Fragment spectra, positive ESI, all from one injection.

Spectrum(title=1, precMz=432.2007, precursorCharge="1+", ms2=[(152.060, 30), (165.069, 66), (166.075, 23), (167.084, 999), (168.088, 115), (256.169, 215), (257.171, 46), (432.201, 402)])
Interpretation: Diphenhydramine N-glucuronide, C23H30NO7, [M]+, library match (level 2). SMILES C[N+](C)(CCOC(c1ccccc1)c1ccccc1)C1OC(C(=O)O)C(O)C(O)C1O. Eluted at 3.4 min.
Peak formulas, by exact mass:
  165.069 C13H9+
  167.084 C13H11+ from *C(c1ccccc1)c1ccccc1
  256.169 C17H22NO+
  432.201 C23H30NO7+ (precursor)

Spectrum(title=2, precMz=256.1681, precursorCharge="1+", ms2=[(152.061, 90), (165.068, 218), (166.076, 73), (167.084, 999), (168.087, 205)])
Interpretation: The ion is C17H22NO+. Eluted at 3.8 min.
Peak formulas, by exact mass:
  167.084 C13H11+ (loss of C4H11NO)

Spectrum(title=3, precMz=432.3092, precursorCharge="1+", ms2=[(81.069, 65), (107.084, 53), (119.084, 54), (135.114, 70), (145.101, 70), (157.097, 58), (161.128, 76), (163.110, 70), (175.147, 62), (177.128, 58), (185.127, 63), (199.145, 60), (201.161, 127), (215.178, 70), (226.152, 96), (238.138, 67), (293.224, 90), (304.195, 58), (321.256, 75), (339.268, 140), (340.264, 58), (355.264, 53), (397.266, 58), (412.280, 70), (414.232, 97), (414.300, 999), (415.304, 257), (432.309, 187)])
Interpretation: Glycoursodeoxycholic acid, CC(CCC(=O)NCC(=O)O)C1CCC2C3C(O)CC4CC(O)CCC4(C)C3CCC12C or a close isomer (C26H43NO5, [M+H-H2O]+). Class: Steroids and steroid derivatives. Eluted at 4.1 min.
Possible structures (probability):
  32% Glycoursodeoxycholic acid, CC(CCC(=O)NCC(=O)O)C1CCC2C3C(O)CC4CC(O)CCC4(C)C3CCC12C as [M+H-H2O]+
  15% CC(CCC(=O)NCC(=O)O)C1CCC2C3CC=C4CC(O)CCC4(C)C3CCC12C as [M+H]+
  8% Glycohyodeoxycholic acid, CC(CCC(=O)NCC(=O)O)C1CCC2C3CC(O)C4CC(O)CCC4(C)C3CCC12C as [M+H-H2O]+
  4% glycodeoxycholic acid, CC(CCC(=O)NCC(=O)O)C1CCC2C3CCC4CC(O)CCC4(C)C3CC(O)C12C as [M+H-H2O]+
  41% none of these
Peak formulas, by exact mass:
  81.069 C6H9+
  107.084 C8H11+
  119.084 C9H11+
  145.101 C11H13+
  163.110 C11H15O+
  175.147 C13H19+
  199.145 C15H19+
  201.161 C15H21+
  215.178 C16H23+
  321.256 C24H33+
  414.300 C26H40NO3+ (loss of H2O)
  432.309 C26H42NO4+ (precursor)

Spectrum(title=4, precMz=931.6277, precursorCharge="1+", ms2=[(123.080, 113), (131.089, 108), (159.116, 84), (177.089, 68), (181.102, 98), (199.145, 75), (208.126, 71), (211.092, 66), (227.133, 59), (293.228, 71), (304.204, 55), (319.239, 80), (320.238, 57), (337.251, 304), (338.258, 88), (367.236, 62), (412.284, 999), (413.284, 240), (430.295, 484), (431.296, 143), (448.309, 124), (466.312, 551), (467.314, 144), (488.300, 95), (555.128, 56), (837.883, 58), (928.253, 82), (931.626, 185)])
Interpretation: The ion is C52H87N2O12+. Class: Steroids and steroid derivatives. Eluted at 4.2 min.
Possible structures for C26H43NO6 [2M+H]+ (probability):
  30% glycocholic acid, CC(CCC(=O)NCC(=O)O)C1CCC2C3C(O)CC4CC(O)CCC4(C)C3CC(O)C12C
  70% none of these
Peak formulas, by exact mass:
  123.080 C8H11O+
  159.116 C12H15+
  177.089 C11H13O2+
  211.092 C6H15N2O6+
  293.228 C15H33O5+
  304.204 C22H26N+
  319.239 C24H31+
  337.251 C24H33O+
  367.236 C23H31N2O2+
  466.312 C26H44NO6+
  931.626 C52H87N2O12+ (precursor)

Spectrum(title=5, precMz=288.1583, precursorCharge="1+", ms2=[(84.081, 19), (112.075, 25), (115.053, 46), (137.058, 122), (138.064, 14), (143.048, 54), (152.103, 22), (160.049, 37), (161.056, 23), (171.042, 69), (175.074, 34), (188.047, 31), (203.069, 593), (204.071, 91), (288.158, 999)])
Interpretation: The ion is C17H22NO3+. Class: Phenols. Eluted at 4.3 min.
Peak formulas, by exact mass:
  112.075 C6H10NO+
  115.053 C9H7+
  137.058 C8H9O2+
  143.048 C10H7O+
  171.042 C11H7O2+
  175.074 C11H11O2+
  203.069 C12H11O3+ (loss of C5H11N)
  288.158 C17H22NO3+ (precursor)

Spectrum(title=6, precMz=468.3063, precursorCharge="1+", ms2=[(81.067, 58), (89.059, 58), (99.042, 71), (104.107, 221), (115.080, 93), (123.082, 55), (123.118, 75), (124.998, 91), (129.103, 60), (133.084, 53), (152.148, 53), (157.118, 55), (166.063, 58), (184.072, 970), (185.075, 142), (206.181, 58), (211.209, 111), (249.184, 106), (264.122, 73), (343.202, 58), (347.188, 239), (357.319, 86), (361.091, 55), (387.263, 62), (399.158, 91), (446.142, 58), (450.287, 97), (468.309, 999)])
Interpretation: Fragments are those of a lysophosphatidylcholine. Mass fits LPC 14:0, C22H46NO7P, as [M+H]+. Eluted at 5.3 min.
Peak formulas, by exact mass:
  89.059 C4H9O2+
  99.042 C5H7O2+
  104.107 C5H14NO+
  124.998 C2H6O4P+
  133.084 C6H13O3+
  166.063 C12H8N+
  184.072 C5H15NO4P+
  249.184 C16H25O2+
  387.263 C21H40O4P+ (loss of CH7NO3)
  468.309 C22H47NO7P+ (precursor)

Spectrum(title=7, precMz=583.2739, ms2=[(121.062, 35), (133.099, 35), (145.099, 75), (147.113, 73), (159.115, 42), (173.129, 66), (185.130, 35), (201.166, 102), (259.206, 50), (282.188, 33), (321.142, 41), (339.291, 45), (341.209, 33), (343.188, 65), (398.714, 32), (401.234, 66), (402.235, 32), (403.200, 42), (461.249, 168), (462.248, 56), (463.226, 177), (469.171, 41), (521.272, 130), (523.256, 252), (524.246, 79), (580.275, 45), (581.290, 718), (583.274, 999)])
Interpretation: No confident match or formula. Eluted at 5.5 min.

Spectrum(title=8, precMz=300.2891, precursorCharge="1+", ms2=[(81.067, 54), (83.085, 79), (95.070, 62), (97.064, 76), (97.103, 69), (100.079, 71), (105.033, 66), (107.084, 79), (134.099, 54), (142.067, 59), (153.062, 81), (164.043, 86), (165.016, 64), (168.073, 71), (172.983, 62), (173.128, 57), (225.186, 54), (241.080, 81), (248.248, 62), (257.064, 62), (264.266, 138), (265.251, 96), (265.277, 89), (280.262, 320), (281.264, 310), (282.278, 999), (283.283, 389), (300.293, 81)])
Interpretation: The ion is C18H38NO2+. Eluted at 5.8 min.
Peak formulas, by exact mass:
  83.085 C6H11+
  97.064 C6H9O+
  107.084 C8H11+
  264.266 C18H34N+ (loss of 2 H2O)
  265.251 C18H33O+ (loss of H2O + NH3)
  282.278 C18H36NO+ (loss of H2O)

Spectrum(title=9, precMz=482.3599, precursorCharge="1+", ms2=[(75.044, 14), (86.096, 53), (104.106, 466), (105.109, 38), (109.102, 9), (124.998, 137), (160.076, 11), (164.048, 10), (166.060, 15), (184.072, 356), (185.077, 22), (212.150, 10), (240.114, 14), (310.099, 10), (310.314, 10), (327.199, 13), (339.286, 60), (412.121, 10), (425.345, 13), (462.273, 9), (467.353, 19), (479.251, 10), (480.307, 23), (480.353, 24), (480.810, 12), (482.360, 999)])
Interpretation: [M+H]+ of C24H52NO6P. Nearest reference: LPC O-16:0; the fit is partial. Eluted at 6.0 min.
Peak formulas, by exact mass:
  75.044 C3H7O2+
  86.096 C5H12N+
  104.106 C5H14NO+
  124.998 C2H6O4P+
  184.072 C5H15NO4P+
  482.360 C24H53NO6P+ (precursor)

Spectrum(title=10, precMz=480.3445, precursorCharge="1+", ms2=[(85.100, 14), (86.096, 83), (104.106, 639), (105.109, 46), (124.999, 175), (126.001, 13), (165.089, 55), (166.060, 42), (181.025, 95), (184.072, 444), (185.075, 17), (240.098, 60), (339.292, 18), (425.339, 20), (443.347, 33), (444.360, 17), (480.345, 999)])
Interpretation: Ion C24H51NO6P+, likely [M+H]+ of C24H50NO6P; structure open. Eluted at 6.0 min.
Peak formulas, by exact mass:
  86.096 C5H12N+
  104.106 C5H14NO+
  124.999 C2H6O4P+
  165.089 C10H13O2+
  166.060 C5H13NO3P+
  181.025 C5H10O5P+
  184.072 C5H15NO4P+
  480.345 C24H51NO6P+ (precursor)

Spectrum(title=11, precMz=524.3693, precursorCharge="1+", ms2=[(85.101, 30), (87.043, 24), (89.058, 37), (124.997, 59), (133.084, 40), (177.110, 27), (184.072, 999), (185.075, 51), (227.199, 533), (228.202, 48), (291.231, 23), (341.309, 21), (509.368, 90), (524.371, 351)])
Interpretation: The ion is C26H55NO7P+. Eluted at 6.3 min.
Peak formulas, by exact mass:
  184.072 C5H15NO4P+
  227.199 C14H27O2+
  524.371 C26H55NO7P+ (precursor)

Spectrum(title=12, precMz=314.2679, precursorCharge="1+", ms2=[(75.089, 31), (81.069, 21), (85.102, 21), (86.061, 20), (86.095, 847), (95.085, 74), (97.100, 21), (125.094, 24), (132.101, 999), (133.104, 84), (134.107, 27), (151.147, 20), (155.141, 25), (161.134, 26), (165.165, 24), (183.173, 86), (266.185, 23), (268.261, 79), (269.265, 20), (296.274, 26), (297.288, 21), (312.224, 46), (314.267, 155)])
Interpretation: Ion C18H36NO3+, likely [M+H]+ of C18H35NO3; structure open. Eluted at 6.3 min.
Possible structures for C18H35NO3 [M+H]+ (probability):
  30% 2-(dodecanoylamino)-4-methylpentanoic acid, CCCCCCCCCCCC(=O)NC(CC(C)C)C(=O)O
  70% none of these
Peak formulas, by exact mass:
  86.095 C5H12N+
  95.085 C7H11+
  132.101 C6H14NO2+
  183.173 C12H23O+
  268.261 C17H34NO+ (loss of CH2O2)
  314.267 C18H36NO3+ (precursor)

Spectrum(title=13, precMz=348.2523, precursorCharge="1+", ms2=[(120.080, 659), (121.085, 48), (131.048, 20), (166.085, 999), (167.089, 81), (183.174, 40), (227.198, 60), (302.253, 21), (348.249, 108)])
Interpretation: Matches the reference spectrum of N-Dodecanoylphenylalanine. Formula C21H33NO3, ion [M+H]+, structure CCCCCCCCCCCC(=O)NC(Cc1ccccc1)C(=O)O. The spectrum does not place double bonds or branches. Eluted at 6.3 min.
Peak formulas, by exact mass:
  120.080 C8H10N+
  131.048 C9H7O+
  166.085 C9H12NO2+
  183.174 C12H23O+
  348.249 C21H34NO3+ (precursor)

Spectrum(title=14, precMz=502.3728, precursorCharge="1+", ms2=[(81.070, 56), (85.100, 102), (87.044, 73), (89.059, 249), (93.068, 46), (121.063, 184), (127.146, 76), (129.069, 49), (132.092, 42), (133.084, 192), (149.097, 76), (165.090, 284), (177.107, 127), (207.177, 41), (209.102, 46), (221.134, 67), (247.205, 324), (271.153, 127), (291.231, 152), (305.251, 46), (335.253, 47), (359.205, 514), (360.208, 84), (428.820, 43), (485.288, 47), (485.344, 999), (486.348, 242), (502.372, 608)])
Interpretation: Ion C27H52NO7+, likely [M+NH4]+ of C27H48O7; structure open. Eluted at 6.4 min.
Possible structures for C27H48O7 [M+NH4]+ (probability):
  13% CCCCCCC(C)(C)c1ccc(OCCOCCOCCOCCOCCOCCO)cc1
  12% CCCCCCCCCc1ccc(OCCOCCOCCOCCOCCOCCO)cc1
  75% none of these
Peak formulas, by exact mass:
  81.070 C6H9+
  85.100 C6H13+
  87.044 C4H7O2+
  93.068 C7H9+
  121.063 C8H9O+
  129.069 C10H9+
  165.090 C10H13O2+
  247.205 C17H27O+
  271.153 C14H23O5+
  359.205 C18H31O7+
  485.344 C27H49O7+ (loss of NH3)
  502.372 C27H52NO7+ (precursor)

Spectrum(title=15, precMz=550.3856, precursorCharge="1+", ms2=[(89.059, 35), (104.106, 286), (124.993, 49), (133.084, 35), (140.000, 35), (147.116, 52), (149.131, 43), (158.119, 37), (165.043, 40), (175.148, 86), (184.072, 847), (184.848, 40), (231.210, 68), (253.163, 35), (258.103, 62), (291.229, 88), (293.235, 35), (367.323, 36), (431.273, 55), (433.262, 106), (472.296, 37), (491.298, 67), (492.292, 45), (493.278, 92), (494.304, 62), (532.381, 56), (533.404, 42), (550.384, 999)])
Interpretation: Fragments are those of a lysophosphatidylcholine. Mass fits LPC 20:1, C28H56NO7P, as [M+H]+. Double-bond position and branching are not determined. Eluted at 6.5 min.
Peak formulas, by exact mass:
  104.106 C5H14NO+
  147.116 C11H15+
  149.131 C11H17+
  175.148 C13H19+
  184.072 C5H15NO4P+
  231.210 C17H27+
  291.229 C19H31O2+
  550.384 C28H57NO7P+ (precursor)

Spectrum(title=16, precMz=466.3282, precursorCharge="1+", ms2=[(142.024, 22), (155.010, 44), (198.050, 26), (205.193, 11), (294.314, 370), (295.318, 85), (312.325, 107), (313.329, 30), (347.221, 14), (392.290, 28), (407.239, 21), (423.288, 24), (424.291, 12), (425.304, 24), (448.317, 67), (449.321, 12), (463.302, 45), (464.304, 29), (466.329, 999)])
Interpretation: The ion is C23H49NO6P+. Eluted at 6.6 min.
Peak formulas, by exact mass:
  142.024 C2H9NO4P+
  198.050 C5H13NO5P+
  294.314 C20H40N+
  312.325 C20H42NO+
  392.290 C20H43NO4P+ (loss of C3H6O2)
  448.317 C23H47NO5P+ (loss of H2O)
  466.329 C23H49NO6P+ (precursor)

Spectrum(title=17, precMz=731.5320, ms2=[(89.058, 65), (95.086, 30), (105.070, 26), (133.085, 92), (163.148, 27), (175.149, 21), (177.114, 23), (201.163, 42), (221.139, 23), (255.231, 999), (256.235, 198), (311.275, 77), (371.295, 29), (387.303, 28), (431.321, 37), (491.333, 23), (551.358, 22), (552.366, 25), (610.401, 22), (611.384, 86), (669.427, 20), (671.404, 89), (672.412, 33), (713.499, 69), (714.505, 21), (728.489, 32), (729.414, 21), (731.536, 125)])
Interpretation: Not annotated. Eluted at 6.8 min.

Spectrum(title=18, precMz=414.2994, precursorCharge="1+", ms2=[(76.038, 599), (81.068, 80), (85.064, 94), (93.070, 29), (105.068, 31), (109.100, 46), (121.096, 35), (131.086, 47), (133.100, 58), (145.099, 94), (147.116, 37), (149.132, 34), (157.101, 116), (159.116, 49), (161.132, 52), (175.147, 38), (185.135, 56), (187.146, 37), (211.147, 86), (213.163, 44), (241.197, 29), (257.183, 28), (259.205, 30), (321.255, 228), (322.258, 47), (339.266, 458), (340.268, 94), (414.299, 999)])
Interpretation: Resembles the [M+H-2H2O]+ spectrum of Ala-HDCA (CC(NC(=O)CCC(C)C1CCC2C3CC(O)C4CC(O)CCC4(C)C3CCC12C)C(=O)O, m/z 428.3159); the precursor differs by -CH2. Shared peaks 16, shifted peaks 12. That gives C26H40NO3+. Treat the relationship as a lead only. Eluted at 6.9 min.
Peak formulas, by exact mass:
  76.038 C2H6NO2+
  81.068 C6H9+
  85.064 C5H9O+
  93.070 C7H9+
  109.100 C8H13+
  133.100 C10H13+
  145.099 C11H13+
  147.116 C11H15+
  149.132 C11H17+
  157.101 C12H13+
  159.116 C12H15+
  161.132 C12H17+
  175.147 C13H19+
  187.146 C14H19+
  211.147 C16H19+
  213.163 C16H21+
  259.205 C18H27O+
  321.255 C24H33+ (loss of C2H7NO3)
  339.266 C24H35O+ (loss of C2H5NO2)
  414.299 C26H40NO3+ (precursor)

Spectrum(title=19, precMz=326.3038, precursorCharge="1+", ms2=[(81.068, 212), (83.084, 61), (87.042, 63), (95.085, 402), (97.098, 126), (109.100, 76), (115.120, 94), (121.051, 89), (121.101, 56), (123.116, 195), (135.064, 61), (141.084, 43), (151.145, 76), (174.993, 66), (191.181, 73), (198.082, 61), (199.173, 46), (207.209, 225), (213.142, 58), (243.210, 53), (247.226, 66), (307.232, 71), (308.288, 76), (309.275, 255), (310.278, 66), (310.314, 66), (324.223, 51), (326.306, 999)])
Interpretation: The ion is C20H40NO2+. Eluted at 6.9 min.
Peak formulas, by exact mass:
  81.068 C6H9+
  83.084 C6H11+
  87.042 C4H7O2+
  95.085 C7H11+
  109.100 C8H13+
  121.101 C9H13+
  123.116 C9H15+
  207.209 C15H27+
  309.275 C20H37O2+ (loss of NH3)
  326.306 C20H40NO2+ (precursor)

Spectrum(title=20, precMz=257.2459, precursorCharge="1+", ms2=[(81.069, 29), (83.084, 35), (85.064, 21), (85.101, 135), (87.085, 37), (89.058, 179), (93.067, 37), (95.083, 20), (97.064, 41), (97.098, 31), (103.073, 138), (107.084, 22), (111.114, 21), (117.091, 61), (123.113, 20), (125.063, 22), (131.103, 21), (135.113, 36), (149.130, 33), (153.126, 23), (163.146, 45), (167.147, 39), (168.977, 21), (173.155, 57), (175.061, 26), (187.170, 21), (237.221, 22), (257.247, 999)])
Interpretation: The ion is C16H33O2+. Class: Fatty Acyls. Eluted at 7.6 min.
Possible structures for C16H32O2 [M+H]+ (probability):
  46% Methyl pentadecanoate, CCCCCCCCCCCCCCC(=O)OC
  54% none of these
Peak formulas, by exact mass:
  81.069 C6H9+
  85.064 C5H9O+
  85.101 C6H13+
  95.083 C7H11+
  97.064 C6H9O+
  103.073 C5H11O2+
  107.084 C8H11+
  117.091 C6H13O2+
  257.247 C16H33O2+ (precursor)

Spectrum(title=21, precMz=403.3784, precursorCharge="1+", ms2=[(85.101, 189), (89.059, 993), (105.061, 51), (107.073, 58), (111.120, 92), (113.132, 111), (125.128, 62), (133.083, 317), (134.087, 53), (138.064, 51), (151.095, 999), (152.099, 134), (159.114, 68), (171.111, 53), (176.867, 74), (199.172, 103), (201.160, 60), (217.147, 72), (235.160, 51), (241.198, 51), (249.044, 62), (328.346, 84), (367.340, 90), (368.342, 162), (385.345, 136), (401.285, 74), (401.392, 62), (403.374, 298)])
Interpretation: Ion C24H51O4+, likely [M+H]+ of C24H50O4; structure open. Eluted at 8.6 min.
Possible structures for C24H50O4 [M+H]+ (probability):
  39% 2-[2-(2-octadecoxyethoxy)ethoxy]ethanol, CCCCCCCCCCCCCCCCCCOCCOCCOCCO
  61% none of these
Peak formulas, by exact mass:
  85.101 C6H13+
  113.132 C8H17+
  151.095 C6H15O4+
  403.374 C24H51O4+ (precursor)

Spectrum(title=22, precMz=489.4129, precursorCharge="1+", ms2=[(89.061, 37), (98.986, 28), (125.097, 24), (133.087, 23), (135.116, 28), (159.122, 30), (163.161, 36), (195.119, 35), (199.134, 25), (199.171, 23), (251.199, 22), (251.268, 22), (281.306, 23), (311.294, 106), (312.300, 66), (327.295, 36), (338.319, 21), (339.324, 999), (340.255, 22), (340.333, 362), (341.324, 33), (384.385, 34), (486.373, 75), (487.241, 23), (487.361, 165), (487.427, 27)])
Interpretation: Ion C28H57O6+, likely [M+H]+ of C28H56O6; structure open. Class: Fatty Acyls. Eluted at 8.7 min.
Possible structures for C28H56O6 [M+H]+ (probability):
  14% CCCCCCCCCCCCCCCCCCCC(=O)OCCOCCOCCOCCO (in silico)
  3% CCCCCCCCC=CCCCCCCCCOCCOCCOCCOCCOCCO
  83% none of these
Peak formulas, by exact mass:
  311.294 C20H39O2+
  339.324 C22H43O2+

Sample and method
Sample origin: Homo sapiens
MS platform: maXis impact HD
Preparation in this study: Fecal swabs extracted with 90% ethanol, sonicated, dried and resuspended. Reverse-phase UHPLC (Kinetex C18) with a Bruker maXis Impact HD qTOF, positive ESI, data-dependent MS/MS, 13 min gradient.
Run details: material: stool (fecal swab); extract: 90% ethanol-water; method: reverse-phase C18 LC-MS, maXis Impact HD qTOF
Project: American Gut Phase 1 - Metabolomics
